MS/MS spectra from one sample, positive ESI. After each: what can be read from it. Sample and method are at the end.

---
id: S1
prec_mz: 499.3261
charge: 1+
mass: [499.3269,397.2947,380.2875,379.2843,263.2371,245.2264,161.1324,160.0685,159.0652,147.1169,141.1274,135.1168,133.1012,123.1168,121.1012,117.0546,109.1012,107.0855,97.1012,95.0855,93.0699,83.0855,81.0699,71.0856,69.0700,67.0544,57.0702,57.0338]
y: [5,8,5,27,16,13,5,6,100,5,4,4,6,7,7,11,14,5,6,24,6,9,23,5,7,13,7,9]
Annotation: C27H47O8+; most likely C27H46O8 as [M+H]+. No structure assigned. Likely class: Glycerolipids. Estimated probability 0.98. Retention 510 s.
Annotated peaks: m/z 57.0338 C3H5O+ | m/z 57.0702 C4H9+ | m/z 67.0544 C5H7+ | m/z 69.0700 C5H9+ | m/z 71.0856 C5H11+ | m/z 81.0699 C6H9+ | m/z 83.0855 C6H11+ | m/z 93.0699 C7H9+ | m/z 95.0855 C7H11+ | m/z 97.1012 C7H13+ | m/z 107.0855 C8H11+ | m/z 109.1012 C8H13+ | m/z 117.0546 C5H9O3+ | m/z 121.1012 C9H13+ | m/z 123.1168 C9H15+ | m/z 133.1012 C10H13+ | m/z 135.1168 C10H15+ | m/z 141.1274 C9H17O+ | m/z 147.1169 C11H15+ | m/z 159.0652 C7H11O4+ | m/z 161.1324 C12H17+ | m/z 245.2264 C18H29+ | m/z 263.2371 C18H31O+ | m/z 379.2843 C23H39O4+ | m/z 397.2947 C23H41O5+ | m/z 499.3269 C27H47O8+ precursor
Candidates for C27H46O8 [M+H]+, with the chance of each: 0.26 2,3-diacetyloxypropyl 12-acetyloxyoctadec-9-enoate, CCCCCCC(CC=CCCCCCCCC(=O)OCC(COC(C)=O)OC(C)=O)OC(C)=O | 0.06 2,3-diacetyloxypropyl (E)-3-acetyloxyoctadec-9-enoate, CCCCCCCCC=CCCCCCC(CC(=O)OCC(COC(C)=O)OC(C)=O)OC(C)=O | 0.68 none of these

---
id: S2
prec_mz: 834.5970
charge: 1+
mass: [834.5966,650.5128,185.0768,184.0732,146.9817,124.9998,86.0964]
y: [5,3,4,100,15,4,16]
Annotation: Lipid PC 40:6 (C48H84NO8P, [M+H]+); chains and positions are not fixed. Estimated probability 0.98. Retention 516 s.
Annotated peaks: m/z 86.0964 C5H12N+ | m/z 124.9998 C2H6O4P+ | m/z 184.0732 C5H15NO4P+ | m/z 834.5966 C48H85NO8P+ precursor

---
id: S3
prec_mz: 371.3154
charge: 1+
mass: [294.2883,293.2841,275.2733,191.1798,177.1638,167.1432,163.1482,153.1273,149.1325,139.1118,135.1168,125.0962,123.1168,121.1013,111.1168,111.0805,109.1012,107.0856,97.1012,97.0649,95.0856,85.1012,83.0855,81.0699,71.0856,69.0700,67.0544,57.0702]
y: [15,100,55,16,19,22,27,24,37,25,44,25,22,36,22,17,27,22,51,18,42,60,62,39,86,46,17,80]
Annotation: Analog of Methyl 12-hydroxyoctadecanoate (CCCCCCC(O)CCCCCCCCCCC(=O)OC); mass difference +56.0262, +C3H4O. (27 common, 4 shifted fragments) Likely C22H42O4, observed as [M+H]+. The link is tentative. Retention 525 s.
Annotated peaks: m/z 57.0702 C4H9+ | m/z 67.0544 C5H7+ | m/z 69.0700 C5H9+ | m/z 71.0856 C5H11+ | m/z 81.0699 C6H9+ | m/z 83.0855 C6H11+ | m/z 85.1012 C6H13+ | m/z 95.0856 C7H11+ | m/z 97.0649 C6H9O+ | m/z 97.1012 C7H13+ | m/z 107.0856 C8H11+ | m/z 109.1012 C8H13+ | m/z 111.0805 C7H11O+ | m/z 111.1168 C8H15+ | m/z 121.1013 C9H13+ | m/z 123.1168 C9H15+ | m/z 125.0962 C8H13O+ | m/z 135.1168 C10H15+ | m/z 139.1118 C9H15O+ | m/z 149.1325 C11H17+ | m/z 153.1273 C10H17O+ | m/z 163.1482 C12H19+ | m/z 167.1432 C11H19O+ | m/z 177.1638 C13H21+ | m/z 191.1798 C14H23+

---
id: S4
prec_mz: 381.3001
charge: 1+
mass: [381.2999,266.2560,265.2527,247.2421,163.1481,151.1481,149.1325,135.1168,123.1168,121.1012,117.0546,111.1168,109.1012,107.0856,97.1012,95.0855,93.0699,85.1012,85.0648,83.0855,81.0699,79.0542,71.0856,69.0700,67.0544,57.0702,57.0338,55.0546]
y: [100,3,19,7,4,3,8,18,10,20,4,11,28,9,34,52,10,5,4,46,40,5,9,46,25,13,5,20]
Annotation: The ion is C23H41O4+. Likely class: Glycerolipids. Estimated probability 1.00. Retention 531 s.
Annotated peaks: m/z 55.0546 C4H7+ | m/z 57.0338 C3H5O+ | m/z 57.0702 C4H9+ | m/z 67.0544 C5H7+ | m/z 69.0700 C5H9+ | m/z 71.0856 C5H11+ | m/z 79.0542 C6H7+ | m/z 81.0699 C6H9+ | m/z 83.0855 C6H11+ | m/z 85.0648 C5H9O+ | m/z 85.1012 C6H13+ | m/z 93.0699 C7H9+ | m/z 95.0855 C7H11+ | m/z 97.1012 C7H13+ | m/z 107.0856 C8H11+ | m/z 109.1012 C8H13+ | m/z 111.1168 C8H15+ | m/z 117.0546 C5H9O3+ | m/z 121.1012 C9H13+ | m/z 123.1168 C9H15+ | m/z 135.1168 C10H15+ | m/z 149.1325 C11H17+ | m/z 151.1481 C11H19+ | m/z 163.1481 C12H19+ | m/z 247.2421 C18H31+ | m/z 265.2527 C18H33O+ | m/z 381.2999 C23H41O4+ precursor

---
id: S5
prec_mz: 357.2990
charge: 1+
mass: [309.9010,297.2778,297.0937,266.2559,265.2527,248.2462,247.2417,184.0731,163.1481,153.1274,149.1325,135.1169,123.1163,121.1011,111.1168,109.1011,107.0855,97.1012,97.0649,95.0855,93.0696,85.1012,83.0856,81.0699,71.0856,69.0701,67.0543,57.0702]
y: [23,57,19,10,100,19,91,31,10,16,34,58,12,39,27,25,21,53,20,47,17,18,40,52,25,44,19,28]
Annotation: [M+H]+ of C21H40O4. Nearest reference: MG 18:1; the fit is partial. Class: monoacylglycerol. Retention 547 s.
Annotated peaks: m/z 57.0702 C4H9+ | m/z 67.0543 C5H7+ | m/z 69.0701 C5H9+ | m/z 71.0856 C5H11+ | m/z 81.0699 C6H9+ | m/z 83.0856 C6H11+ | m/z 85.1012 C6H13+ | m/z 93.0696 C7H9+ | m/z 95.0855 C7H11+ | m/z 97.0649 C6H9O+ | m/z 97.1012 C7H13+ | m/z 107.0855 C8H11+ | m/z 109.1011 C8H13+ | m/z 111.1168 C8H15+ | m/z 121.1011 C9H13+ | m/z 123.1163 C9H15+ | m/z 135.1169 C10H15+ | m/z 149.1325 C11H17+ | m/z 153.1274 C10H17O+ | m/z 163.1481 C12H19+ | m/z 247.2417 C18H31+ | m/z 265.2527 C18H33O+ (loss of C3H8O3)

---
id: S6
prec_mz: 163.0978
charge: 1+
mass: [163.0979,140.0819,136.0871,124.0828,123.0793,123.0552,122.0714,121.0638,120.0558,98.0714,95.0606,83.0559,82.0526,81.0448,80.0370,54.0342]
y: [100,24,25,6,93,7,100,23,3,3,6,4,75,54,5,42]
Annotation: The ion is C8H11N4+. Estimated probability 1.00. Retention 594 s.
Annotated peaks: m/z 54.0342 C3H4N+ | m/z 81.0448 C4H5N2+ (loss of C4H6N2) | m/z 95.0606 C5H7N2+ (loss of C3H4N2) | m/z 121.0638 C6H7N3+• | m/z 122.0714 C6H8N3+ (loss of C2H3N) | m/z 123.0793 C6H9N3+• | m/z 136.0871 C7H10N3+ (loss of HCN) | m/z 163.0979 C8H11N4+ precursor

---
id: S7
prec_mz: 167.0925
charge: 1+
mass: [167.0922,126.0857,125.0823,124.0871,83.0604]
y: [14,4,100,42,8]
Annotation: C7H11N4O+; most likely C7H10N4O as [M+H]+. No structure assigned. Likely class: Organonitrogen compounds. Estimated probability 0.95. Retention 611 s.
Annotated peaks: m/z 83.0604 C4H7N2+ (loss of C3H4N2O) | m/z 124.0871 C6H10N3+ (loss of HNCO) | m/z 125.0823 C5H9N4+ (loss of C2H2O) | m/z 167.0922 C7H11N4O+ precursor
Candidates for C7H10N4O [M+H]+, with the chance of each: 0.06 CC(=O)Nc1nc(C)nc(C)n1 (in silico) | 0.05 CC(=O)Nc1nnc(C)c(C)n1 (in silico) | 0.04 N-[6-(methylamino)pyrimidin-4-yl]acetamide, CNc1cc(NC(C)=O)ncn1 | 0.85 none of these

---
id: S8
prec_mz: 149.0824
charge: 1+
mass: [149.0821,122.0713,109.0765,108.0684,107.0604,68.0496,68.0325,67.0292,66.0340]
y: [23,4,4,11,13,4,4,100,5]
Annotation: The ion is C7H9N4+. Estimated probability 1.00. Retention 616 s.
Annotated peaks: m/z 66.0340 C4H4N+ (loss of C3H5N3) | m/z 67.0292 C3H3N2+ (loss of C4H6N2) | m/z 107.0604 C6H7N2+ (loss of CH2N2) | m/z 108.0684 C6H8N2+• | m/z 149.0821 C7H9N4+ precursor

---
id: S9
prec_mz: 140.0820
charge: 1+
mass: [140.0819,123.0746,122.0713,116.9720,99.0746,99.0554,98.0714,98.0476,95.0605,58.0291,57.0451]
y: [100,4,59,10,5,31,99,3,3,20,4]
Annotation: The ion is C6H10N3O+. Estimated probability 0.99. Retention 623 s.
Annotated peaks: m/z 57.0451 C2H5N2+ (loss of C4H5NO) | m/z 58.0291 C2H4NO+ (loss of C4H6N2) | m/z 98.0714 C4H8N3+ (loss of C2H2O) | m/z 99.0554 C4H7N2O+ (loss of C2H3N) | m/z 122.0713 C6H8N3+ (loss of H2O) | m/z 140.0819 C6H10N3O+ precursor

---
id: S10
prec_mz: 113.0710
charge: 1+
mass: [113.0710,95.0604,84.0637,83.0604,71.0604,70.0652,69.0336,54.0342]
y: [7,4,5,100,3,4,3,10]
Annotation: The ion is C5H9N2O+. Estimated probability 1.00. Retention 624 s.
Annotated peaks: m/z 54.0342 C3H4N+ (loss of C2H5NO) | m/z 70.0652 C4H8N+ (loss of HNCO) | m/z 83.0604 C4H7N2+ (loss of CH2O) | m/z 95.0604 C5H7N2+ (loss of H2O) | m/z 113.0710 C5H9N2O+ precursor
Candidates for C5H8N2O [M+H]+, with the chance of each: 0.24 2H-pyrimidin-1-ylmethanol, OCN1C=CC=NC1 | 0.03 N#CCCN1COC1 (in silico) | 0.73 none of these

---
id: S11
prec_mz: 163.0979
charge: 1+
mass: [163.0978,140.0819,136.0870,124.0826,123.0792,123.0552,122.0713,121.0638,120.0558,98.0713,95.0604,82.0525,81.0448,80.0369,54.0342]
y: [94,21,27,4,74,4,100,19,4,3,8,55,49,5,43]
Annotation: The ion is C8H11N4+. Estimated probability 1.00. Retention 625 s.
Annotated peaks: m/z 54.0342 C3H4N+ | m/z 81.0448 C4H5N2+ (loss of C4H6N2) | m/z 95.0604 C5H7N2+ (loss of C3H4N2) | m/z 121.0638 C6H7N3+• | m/z 122.0713 C6H8N3+ (loss of C2H3N) | m/z 123.0792 C6H9N3+• | m/z 136.0870 C7H10N3+ (loss of HCN) | m/z 163.0978 C8H11N4+ precursor

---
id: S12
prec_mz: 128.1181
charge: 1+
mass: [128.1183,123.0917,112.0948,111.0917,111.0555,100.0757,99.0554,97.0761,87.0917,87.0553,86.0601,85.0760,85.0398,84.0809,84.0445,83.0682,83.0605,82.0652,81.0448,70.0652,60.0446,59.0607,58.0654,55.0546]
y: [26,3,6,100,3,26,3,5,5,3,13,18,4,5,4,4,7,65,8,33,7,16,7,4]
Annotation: The ion is C6H14N3+. Estimated probability 1.00. Retention 626 s.
Annotated peaks: m/z 55.0546 C4H7+ (loss of C2H7N3) | m/z 58.0654 C3H8N+ (loss of C3H6N2) | m/z 59.0607 C2H7N2+ (loss of C4H7N) | m/z 70.0652 C4H8N+ (loss of C2H6N2) | m/z 82.0652 C5H8N+ (loss of CH6N2) | m/z 83.0605 C4H7N2+ (loss of C2H7N) | m/z 84.0809 C5H10N+ (loss of CH4N2) | m/z 85.0760 C4H9N2+ (loss of C2H5N) | m/z 87.0917 C4H11N2+ (loss of C2H3N) | m/z 97.0761 C5H9N2+ (loss of CH5N) | m/z 111.0917 C6H11N2+ (loss of NH3) | m/z 128.1183 C6H14N3+ precursor

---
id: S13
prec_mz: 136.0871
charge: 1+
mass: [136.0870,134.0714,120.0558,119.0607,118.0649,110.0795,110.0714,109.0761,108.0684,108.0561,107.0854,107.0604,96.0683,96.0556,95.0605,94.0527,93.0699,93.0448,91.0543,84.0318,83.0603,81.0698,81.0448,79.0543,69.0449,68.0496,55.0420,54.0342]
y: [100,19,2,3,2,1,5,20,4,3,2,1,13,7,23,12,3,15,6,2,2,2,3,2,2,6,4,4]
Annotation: The ion is C7H10N3+. Estimated probability 1.00. Retention 627 s.
Annotated peaks: m/z 54.0342 C3H4N+ (loss of C4H6N2) | m/z 68.0496 C4H6N+ (loss of C3H4N2) | m/z 69.0449 C3H5N2+ (loss of C4H5N) | m/z 79.0543 C6H7+ (loss of CH3N3) | m/z 81.0448 C4H5N2+ (loss of C3H5N) | m/z 81.0698 C6H9+ (loss of CHN3) | m/z 83.0603 C4H7N2+ (loss of C3H3N) | m/z 93.0448 C5H5N2+ (loss of C2H5N) | m/z 94.0527 C5H6N2+• | m/z 95.0605 C5H7N2+ (loss of C2H3N) | m/z 96.0556 C4H6N3+ (loss of C3H4) | m/z 107.0604 C6H7N2+ (loss of CH3N) | m/z 108.0561 C5H6N3+ (loss of C2H4) | m/z 108.0684 C6H8N2+• | m/z 109.0761 C6H9N2+ (loss of HCN) | m/z 110.0714 C5H8N3+ (loss of C2H2) | m/z 119.0607 C7H7N2+ (loss of NH3) | m/z 120.0558 C6H6N3+ (loss of CH4) | m/z 136.0870 C7H10N3+ precursor

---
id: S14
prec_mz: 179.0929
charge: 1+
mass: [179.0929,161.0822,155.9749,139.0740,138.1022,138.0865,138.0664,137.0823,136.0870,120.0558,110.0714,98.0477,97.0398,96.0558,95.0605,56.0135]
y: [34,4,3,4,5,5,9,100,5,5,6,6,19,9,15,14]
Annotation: The ion is C8H11N4O+. Estimated probability 0.97. Retention 631 s.
Annotated peaks: m/z 56.0135 C2H2NO+ | m/z 95.0605 C5H7N2+ (loss of C3H4N2O) | m/z 96.0558 C4H6N3+ (loss of C4H5NO) | m/z 97.0398 C4H5N2O+ (loss of C4H6N2) | m/z 110.0714 C5H8N3+ (loss of C3H3NO) | m/z 120.0558 C6H6N3+ (loss of C2H5NO) | m/z 136.0870 C7H10N3+ (loss of HNCO) | m/z 137.0823 C6H9N4+ (loss of C2H2O) | m/z 138.0664 C6H8N3O+ (loss of C2H3N) | m/z 161.0822 C8H9N4+ (loss of H2O) | m/z 179.0929 C8H11N4O+ precursor

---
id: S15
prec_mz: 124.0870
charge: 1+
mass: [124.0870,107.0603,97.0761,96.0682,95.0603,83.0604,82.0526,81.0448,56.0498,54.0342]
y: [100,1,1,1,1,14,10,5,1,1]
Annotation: The ion is C6H10N3+. Estimated probability 1.00. Retention 632 s.
Annotated peaks: m/z 54.0342 C3H4N+ (loss of C3H6N2) | m/z 81.0448 C4H5N2+ (loss of C2H5N) | m/z 83.0604 C4H7N2+ (loss of C2H3N) | m/z 95.0603 C5H7N2+ (loss of CH3N) | m/z 97.0761 C5H9N2+ (loss of HCN) | m/z 107.0603 C6H7N2+ (loss of NH3) | m/z 124.0870 C6H10N3+ precursor

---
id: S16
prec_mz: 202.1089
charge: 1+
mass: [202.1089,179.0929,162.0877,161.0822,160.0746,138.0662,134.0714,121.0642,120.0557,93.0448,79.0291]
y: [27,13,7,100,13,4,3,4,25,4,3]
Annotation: The ion is C10H12N5+. Estimated probability 0.99. Retention 637 s.
Annotated peaks: m/z 120.0557 C6H6N3+ (loss of C4H6N2) | m/z 160.0746 C8H8N4+• | m/z 161.0822 C8H9N4+ (loss of C2H3N) | m/z 202.1089 C10H12N5+ precursor

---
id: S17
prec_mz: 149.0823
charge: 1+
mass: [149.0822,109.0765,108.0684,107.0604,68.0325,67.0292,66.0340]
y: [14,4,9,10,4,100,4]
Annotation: The ion is C7H9N4+. Estimated probability 1.00. Retention 646 s.
Annotated peaks: m/z 66.0340 C4H4N+ (loss of C3H5N3) | m/z 67.0292 C3H3N2+ (loss of C4H6N2) | m/z 107.0604 C6H7N2+ (loss of CH2N2) | m/z 149.0822 C7H9N4+ precursor

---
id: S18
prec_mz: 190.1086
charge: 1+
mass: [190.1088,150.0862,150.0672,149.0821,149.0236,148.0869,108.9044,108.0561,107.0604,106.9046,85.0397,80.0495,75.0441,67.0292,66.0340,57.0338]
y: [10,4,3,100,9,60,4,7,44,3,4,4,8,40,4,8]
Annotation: The ion is C9H12N5+. Estimated probability 0.99. Retention 658 s.
Annotated peaks: m/z 66.0340 C4H4N+ | m/z 67.0292 C3H3N2+ | m/z 107.0604 C6H7N2+ (loss of C3H5N3) | m/z 108.0561 C5H6N3+ (loss of C4H6N2) | m/z 148.0869 C8H10N3+ (loss of CH2N2) | m/z 149.0821 C7H9N4+ (loss of C2H3N) | m/z 190.1088 C9H12N5+ precursor

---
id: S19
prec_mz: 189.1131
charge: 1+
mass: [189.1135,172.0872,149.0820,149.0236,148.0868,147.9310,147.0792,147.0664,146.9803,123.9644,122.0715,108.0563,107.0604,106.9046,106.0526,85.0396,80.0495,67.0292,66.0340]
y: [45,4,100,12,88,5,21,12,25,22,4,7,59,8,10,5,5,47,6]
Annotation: The ion is C10H13N4+. Estimated probability 0.97. Retention 665 s.
Annotated peaks: m/z 66.0340 C4H4N+ | m/z 67.0292 C3H3N2+ | m/z 80.0495 C5H6N+ | m/z 107.0604 C6H7N2+ (loss of C4H6N2) | m/z 108.0563 C5H6N3+ (loss of C5H7N) | m/z 122.0715 C6H8N3+ (loss of C4H5N) | m/z 147.0664 C7H7N4+ (loss of C3H6) | m/z 147.0792 C8H9N3+• | m/z 148.0868 C8H10N3+ (loss of C2H3N) | m/z 149.0820 C7H9N4+ (loss of C3H4) | m/z 189.1135 C10H13N4+ precursor

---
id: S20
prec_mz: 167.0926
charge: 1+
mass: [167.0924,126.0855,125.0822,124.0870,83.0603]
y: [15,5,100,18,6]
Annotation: C7H11N4O+; most likely C7H10N4O as [M+H]+. No structure assigned. Likely class: Organonitrogen compounds. Estimated probability 0.95. Retention 665 s.
Annotated peaks: m/z 83.0603 C4H7N2+ (loss of C3H4N2O) | m/z 124.0870 C6H10N3+ (loss of HNCO) | m/z 125.0822 C5H9N4+ (loss of C2H2O) | m/z 167.0924 C7H11N4O+ precursor
Candidates for C7H10N4O [M+H]+, with the chance of each: 0.06 CC(=O)Nc1nc(C)nc(C)n1 (in silico) | 0.05 CC(=O)Nc1nnc(C)c(C)n1 (in silico) | 0.04 N-[6-(methylamino)pyrimidin-4-yl]acetamide, CNc1cc(NC(C)=O)ncn1 | 0.85 none of these

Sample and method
Organism or sample type: Baboon
Instrument: Q Exactive
Study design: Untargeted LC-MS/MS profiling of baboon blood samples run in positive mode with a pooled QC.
Preparation in this study: Polar C18 column, positive polarity, Q Exactive Plus, data-dependent MS2.
Material: blood
Method: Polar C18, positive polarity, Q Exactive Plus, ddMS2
Dataset: UTEP Baboon Blood Polar-C18 Positive-Polarity QExactivePlus ddMS2
